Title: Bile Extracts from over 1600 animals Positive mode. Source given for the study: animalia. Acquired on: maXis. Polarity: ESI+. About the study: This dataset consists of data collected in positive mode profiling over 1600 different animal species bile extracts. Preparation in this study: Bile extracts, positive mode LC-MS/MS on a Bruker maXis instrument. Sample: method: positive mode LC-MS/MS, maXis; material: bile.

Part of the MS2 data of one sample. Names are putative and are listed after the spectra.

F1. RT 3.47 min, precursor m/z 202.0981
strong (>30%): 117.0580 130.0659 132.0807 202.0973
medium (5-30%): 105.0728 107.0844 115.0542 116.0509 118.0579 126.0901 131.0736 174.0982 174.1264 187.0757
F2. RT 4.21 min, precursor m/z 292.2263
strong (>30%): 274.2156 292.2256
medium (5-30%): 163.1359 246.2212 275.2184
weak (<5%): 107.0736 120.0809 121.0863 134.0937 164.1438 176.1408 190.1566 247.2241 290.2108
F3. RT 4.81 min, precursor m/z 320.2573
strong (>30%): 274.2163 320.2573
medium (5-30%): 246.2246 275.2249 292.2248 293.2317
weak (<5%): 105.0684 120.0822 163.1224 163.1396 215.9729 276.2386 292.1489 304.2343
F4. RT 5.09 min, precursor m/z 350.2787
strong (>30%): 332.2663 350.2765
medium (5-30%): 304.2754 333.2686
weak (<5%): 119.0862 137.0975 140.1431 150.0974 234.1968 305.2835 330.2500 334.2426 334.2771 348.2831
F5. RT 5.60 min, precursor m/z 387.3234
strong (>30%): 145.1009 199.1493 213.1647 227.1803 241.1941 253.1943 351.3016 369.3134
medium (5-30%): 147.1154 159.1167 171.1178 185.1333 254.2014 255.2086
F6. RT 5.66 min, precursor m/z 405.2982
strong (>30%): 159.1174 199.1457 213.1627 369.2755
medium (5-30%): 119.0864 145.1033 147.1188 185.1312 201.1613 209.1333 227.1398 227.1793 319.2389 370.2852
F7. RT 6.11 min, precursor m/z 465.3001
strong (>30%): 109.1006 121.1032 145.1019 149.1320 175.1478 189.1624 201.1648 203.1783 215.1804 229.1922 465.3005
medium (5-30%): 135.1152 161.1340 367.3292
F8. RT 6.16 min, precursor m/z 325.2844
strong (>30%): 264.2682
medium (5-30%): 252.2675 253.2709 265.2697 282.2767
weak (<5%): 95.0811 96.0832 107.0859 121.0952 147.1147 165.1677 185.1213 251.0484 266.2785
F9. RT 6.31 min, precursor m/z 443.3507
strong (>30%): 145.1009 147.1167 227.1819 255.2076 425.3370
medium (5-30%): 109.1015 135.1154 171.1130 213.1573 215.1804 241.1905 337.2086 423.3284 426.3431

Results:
F1 (202.0981): Ion formula C11H12N3O+; adduct and structure open.
Annotated peaks: m/z 107.0844 C8H11+ loss of C3HN3O; m/z 115.0542 C9H7+ loss of C2H5N3O; m/z 116.0509 C8H6N+ loss of C3H6N2O; m/z 130.0659 C9H8N+ loss of C2H4N2O; m/z 132.0807 C9H10N+ loss of C2H2N2O; m/z 202.0973 C11H12N3O+ precursor
F2 (292.2263): Likely formula C18H29NO2 ([M+H]+, ion C18H30NO2+). Estimated probability 0.99.
Annotated peaks: m/z 120.0809 C8H10N+; m/z 246.2212 C17H28N+ loss of CH2O2; m/z 274.2156 C18H28NO+ loss of H2O; m/z 292.2256 C18H30NO2+ precursor
F3 (320.2573): Likely formula C20H33NO2 ([M+H]+, ion C20H34NO2+). Estimated probability 0.91.
Annotated peaks: m/z 105.0684 C8H9+; m/z 120.0822 C8H10N+; m/z 274.2163 C18H28NO+ loss of C2H6O; m/z 292.2248 C18H30NO2+ loss of C2H4; m/z 320.2573 C20H34NO2+ precursor
F4 (350.2787): Likely formula C20H35N3O2 ([M+H]+, ion C20H36N3O2+).
Annotated peaks: m/z 234.1968 C14H24N3+; m/z 304.2754 C19H34N3+ loss of CH2O2; m/z 332.2663 C20H34N3O+ loss of H2O; m/z 350.2765 C20H36N3O2+ precursor
F5 (387.3234): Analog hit: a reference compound | CC(CO)C(O)CCC(C)C1CCC2C3C(O)CC4CC(O)CCC4(C)C3CC(O)C12C | [M+H-2H2O]+ | delta -30.0106 | -CH2O. (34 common, 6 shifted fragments) Ion formula C26H43O2+. The scaffold is a hypothesis.
Annotated peaks: m/z 145.1009 C11H13+; m/z 147.1154 C11H15+; m/z 159.1167 C12H15+; m/z 171.1178 C13H15+; m/z 185.1333 C14H17+; m/z 199.1493 C15H19+; m/z 213.1647 C16H21+; m/z 227.1803 C17H23+; m/z 241.1941 C18H25+; m/z 255.2086 C19H27+; m/z 351.3016 C26H39+ loss of 2 H2O; m/z 369.3134 C26H41O+ loss of H2O
F6 (405.2982): Ion formula C25H41O4+; adduct and structure open. Estimated probability 1.00.
Annotated peaks: m/z 119.0864 C9H11+; m/z 159.1174 C12H15+; m/z 185.1312 C14H17+; m/z 199.1457 C15H19+; m/z 201.1613 C15H21+; m/z 209.1333 C16H17+; m/z 213.1627 C16H21+; m/z 227.1793 C17H23+; m/z 319.2389 C24H31+ loss of CH10O4; m/z 369.2755 C25H37O2+ loss of 2 H2O
F7 (465.3001): Level 3: related to the [M+H-H2O]+ ion of 26-Hydroxycholesterol, CC(CO)CCCC(C)C1CCC2C3CC=C4CC(O)CCC4(C)C3CCC12C, with +O3S (+79.9568 Da). 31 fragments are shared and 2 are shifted. That gives C27H45O4S+. The scaffold is a hypothesis.
Annotated peaks: m/z 109.1006 C8H13+; m/z 135.1152 C10H15+; m/z 145.1019 C11H13+; m/z 149.1320 C11H17+; m/z 175.1478 C13H19+; m/z 189.1624 C14H21+; m/z 203.1783 C15H23+; m/z 229.1922 C17H25+; m/z 465.3005 C27H45O4S+ precursor
F8 (325.2844): Ion formula C19H37N2O2+; adduct and structure open.
Annotated peaks: m/z 121.0952 C4H13N2O2+; m/z 252.2675 C17H34N+ loss of C2H3NO2; m/z 264.2682 C18H34N+ loss of CH3NO2; m/z 282.2767 C18H36NO+ loss of HNCO
F9 (443.3507): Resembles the [M+H-2H2O]+ spectrum of trihydroxycholestanoic acid (CC(CCCC(C)C1CCC2C3C(O)CC4CC(O)CCC4(C)C3CC(O)C12C)C(=O)O, m/z 415.3207); the precursor differs by +C2H4. 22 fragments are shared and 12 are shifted. That gives C29H47O3+. Treat the relationship as a lead only.
Annotated peaks: m/z 109.1015 C8H13+; m/z 135.1154 C10H15+; m/z 145.1009 C11H13+; m/z 147.1167 C11H15+; m/z 215.1804 C16H23+; m/z 227.1819 C17H23+; m/z 255.2076 C19H27+; m/z 425.3370 C29H45O2+ loss of H2O
